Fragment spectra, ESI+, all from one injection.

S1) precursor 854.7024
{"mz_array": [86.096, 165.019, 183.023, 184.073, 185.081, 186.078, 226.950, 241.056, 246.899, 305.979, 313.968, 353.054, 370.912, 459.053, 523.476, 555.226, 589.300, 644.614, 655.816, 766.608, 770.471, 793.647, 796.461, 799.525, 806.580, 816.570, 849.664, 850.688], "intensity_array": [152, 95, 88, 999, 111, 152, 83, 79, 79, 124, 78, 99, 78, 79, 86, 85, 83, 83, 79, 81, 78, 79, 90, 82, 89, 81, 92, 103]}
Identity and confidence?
Level 3: PC O-42:3 | C50H96NO7P | [M+H]+. RT 560 s.
Assigned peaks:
  86.096: C5H12N+
  165.019: C8H5O4+
  185.081: C9H13O4+
  523.476: C33H63O4+
  644.614: C39H83NO3P+
  766.608: C45H85NO6P+
  793.647: C48H90O6P+

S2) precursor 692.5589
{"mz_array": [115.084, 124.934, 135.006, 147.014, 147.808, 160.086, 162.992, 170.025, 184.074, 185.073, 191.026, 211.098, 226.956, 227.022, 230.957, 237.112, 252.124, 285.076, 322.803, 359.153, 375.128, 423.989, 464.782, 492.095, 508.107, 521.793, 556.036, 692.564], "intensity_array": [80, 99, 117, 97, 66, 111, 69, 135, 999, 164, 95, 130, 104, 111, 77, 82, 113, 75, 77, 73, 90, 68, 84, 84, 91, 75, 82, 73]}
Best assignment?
Level 3: PC O-30:0 | C38H78NO7P | [M+H]+. RT 555 s.
Assigned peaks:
  237.112: C13H17O4+
  252.124: C13H18NO4+
  692.564: precursor

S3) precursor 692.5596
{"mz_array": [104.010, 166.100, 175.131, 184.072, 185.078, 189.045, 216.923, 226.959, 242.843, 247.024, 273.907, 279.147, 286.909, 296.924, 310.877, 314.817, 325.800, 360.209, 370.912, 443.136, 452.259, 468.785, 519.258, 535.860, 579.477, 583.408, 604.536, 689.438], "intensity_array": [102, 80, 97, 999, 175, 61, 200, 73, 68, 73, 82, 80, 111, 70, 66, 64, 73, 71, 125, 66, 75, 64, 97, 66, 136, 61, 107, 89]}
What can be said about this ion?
Lipid: PC O-30:0 (C38H78NO7P, [M+H]+). RT 542 s.

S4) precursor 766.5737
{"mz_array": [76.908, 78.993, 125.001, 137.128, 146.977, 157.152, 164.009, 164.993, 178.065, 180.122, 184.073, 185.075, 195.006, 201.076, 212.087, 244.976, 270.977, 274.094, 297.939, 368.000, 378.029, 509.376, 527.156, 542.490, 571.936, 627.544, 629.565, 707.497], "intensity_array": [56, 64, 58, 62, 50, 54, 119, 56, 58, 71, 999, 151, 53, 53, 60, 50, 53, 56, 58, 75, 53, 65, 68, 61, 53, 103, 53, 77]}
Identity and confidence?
Composition C44H81NO7P+; not identified further. Class: Glycerophospholipids. RT 468 s.
Assigned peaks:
  178.065: C13H8N+
  180.122: C7H18NO4+
  195.006: C5H8O6P+
  509.376: C30H54O4P+
  627.544: C38H76O4P+
  629.565: C38H78O4P+
  707.497: C41H72O7P+

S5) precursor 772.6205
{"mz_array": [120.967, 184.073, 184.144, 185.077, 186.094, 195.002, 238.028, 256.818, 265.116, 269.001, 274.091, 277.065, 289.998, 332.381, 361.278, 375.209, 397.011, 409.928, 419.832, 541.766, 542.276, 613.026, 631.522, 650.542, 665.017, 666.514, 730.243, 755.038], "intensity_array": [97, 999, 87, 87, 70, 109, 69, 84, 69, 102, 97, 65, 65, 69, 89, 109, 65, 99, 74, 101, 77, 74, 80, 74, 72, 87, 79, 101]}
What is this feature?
[M+H]+ of PC O-36:2, C44H86NO7P (rule-based lipid annotation). RT 427 s.

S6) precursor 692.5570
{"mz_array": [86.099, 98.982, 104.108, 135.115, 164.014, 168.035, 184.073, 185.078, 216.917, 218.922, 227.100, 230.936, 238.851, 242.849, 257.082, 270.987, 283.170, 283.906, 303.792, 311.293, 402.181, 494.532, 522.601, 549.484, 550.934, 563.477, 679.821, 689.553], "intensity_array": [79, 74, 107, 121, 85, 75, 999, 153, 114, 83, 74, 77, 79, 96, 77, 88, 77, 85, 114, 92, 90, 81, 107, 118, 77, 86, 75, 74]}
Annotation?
ether phosphatidylcholine; PC O-30:0; C38H78NO7P; [M+H]+. RT 565 s.
Assigned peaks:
  104.108: C5H14NO+
  283.170: C19H23O2+
  311.293: C20H39O2+
  494.532: C33H68NO+
  522.601: C36H76N+
  549.484: C35H65O4+
  563.477: C32H68O5P+

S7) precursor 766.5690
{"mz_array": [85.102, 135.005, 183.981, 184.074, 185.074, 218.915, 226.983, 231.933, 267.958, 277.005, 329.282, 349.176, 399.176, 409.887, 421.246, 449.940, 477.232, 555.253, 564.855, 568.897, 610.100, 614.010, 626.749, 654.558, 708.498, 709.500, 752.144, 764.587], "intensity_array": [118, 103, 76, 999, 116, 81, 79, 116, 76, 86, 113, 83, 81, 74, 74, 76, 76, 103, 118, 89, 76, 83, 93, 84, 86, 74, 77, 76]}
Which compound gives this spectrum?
ether phosphatidylcholine; PC O-36:5; C44H80NO7P; [M+H]+. RT 452 s.
Assigned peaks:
  85.102: C6H13+
  329.282: C23H37O+
  349.176: C16H30O6P+
  654.558: C39H77NO4P+
  708.498: C40H71NO7P+

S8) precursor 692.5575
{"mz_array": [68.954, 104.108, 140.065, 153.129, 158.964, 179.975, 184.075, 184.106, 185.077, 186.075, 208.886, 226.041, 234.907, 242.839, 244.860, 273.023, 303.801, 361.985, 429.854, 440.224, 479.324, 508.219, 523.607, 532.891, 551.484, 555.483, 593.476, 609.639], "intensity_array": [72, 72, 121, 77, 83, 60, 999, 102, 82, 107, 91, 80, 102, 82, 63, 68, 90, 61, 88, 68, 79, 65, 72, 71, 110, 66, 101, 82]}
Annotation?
Level 3: PC O-30:0 | C38H78NO7P | [M+H]+. RT 552 s.
Assigned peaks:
  104.108: C5H14NO+

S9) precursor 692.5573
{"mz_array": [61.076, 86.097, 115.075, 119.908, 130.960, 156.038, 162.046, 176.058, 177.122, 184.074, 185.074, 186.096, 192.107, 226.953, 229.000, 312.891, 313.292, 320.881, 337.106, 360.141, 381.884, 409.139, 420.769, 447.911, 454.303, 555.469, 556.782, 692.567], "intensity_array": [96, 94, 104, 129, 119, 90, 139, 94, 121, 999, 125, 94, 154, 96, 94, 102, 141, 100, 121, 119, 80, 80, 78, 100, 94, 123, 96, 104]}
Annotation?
[M+H]+ of PC O-30:0, C38H78NO7P (rule-based lipid annotation). RT 544 s.
Assigned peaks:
  86.097: C5H12N+
  115.075: C6H11O2+

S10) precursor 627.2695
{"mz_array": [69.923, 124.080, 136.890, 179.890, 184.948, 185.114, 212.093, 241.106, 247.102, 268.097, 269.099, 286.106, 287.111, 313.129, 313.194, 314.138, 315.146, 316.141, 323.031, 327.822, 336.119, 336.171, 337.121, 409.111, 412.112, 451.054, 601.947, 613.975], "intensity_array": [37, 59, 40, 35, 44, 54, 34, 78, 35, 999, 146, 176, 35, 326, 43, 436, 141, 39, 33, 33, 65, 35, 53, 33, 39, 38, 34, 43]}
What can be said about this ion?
Composition C36H39N2O8+; not identified further. Class: Coumarins and derivatives. RT 353 s.
Assigned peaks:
  241.106: C12H17O5+
  268.097: C16H14NO3+
  286.106: C16H16NO4+
  313.129: C15H21O7+
  313.194: C24H25+
  314.138: C18H20NO4+
  337.121: C24H17O2+
Structure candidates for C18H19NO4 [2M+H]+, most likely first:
  Coumarin 314, CCOC(=O)c1cc2cc3c4c(c2oc1=O)CCCN4CCC3 0.30
  none of these 0.70

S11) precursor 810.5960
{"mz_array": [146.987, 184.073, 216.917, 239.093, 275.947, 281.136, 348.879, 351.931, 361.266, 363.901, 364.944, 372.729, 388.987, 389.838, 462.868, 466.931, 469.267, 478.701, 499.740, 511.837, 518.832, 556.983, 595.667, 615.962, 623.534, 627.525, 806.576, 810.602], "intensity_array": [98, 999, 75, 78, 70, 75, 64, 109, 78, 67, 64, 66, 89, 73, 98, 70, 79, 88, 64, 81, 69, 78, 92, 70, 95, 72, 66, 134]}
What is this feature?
PC 38:4, C46H84NO8P, [M+H]+; phosphatidylcholine by its class-specific fragments. Only the total of carbons and double bonds is known. RT 443 s.
Assigned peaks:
  623.534: C35H76O6P+
  810.602: precursor

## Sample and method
Acquired on: maXis
This injection: method: C18 reversed-phase, positive ESI, maXis qTOF; run type: pooled QC
Data set: Cross Sectional CF Sputum Samples
Accession: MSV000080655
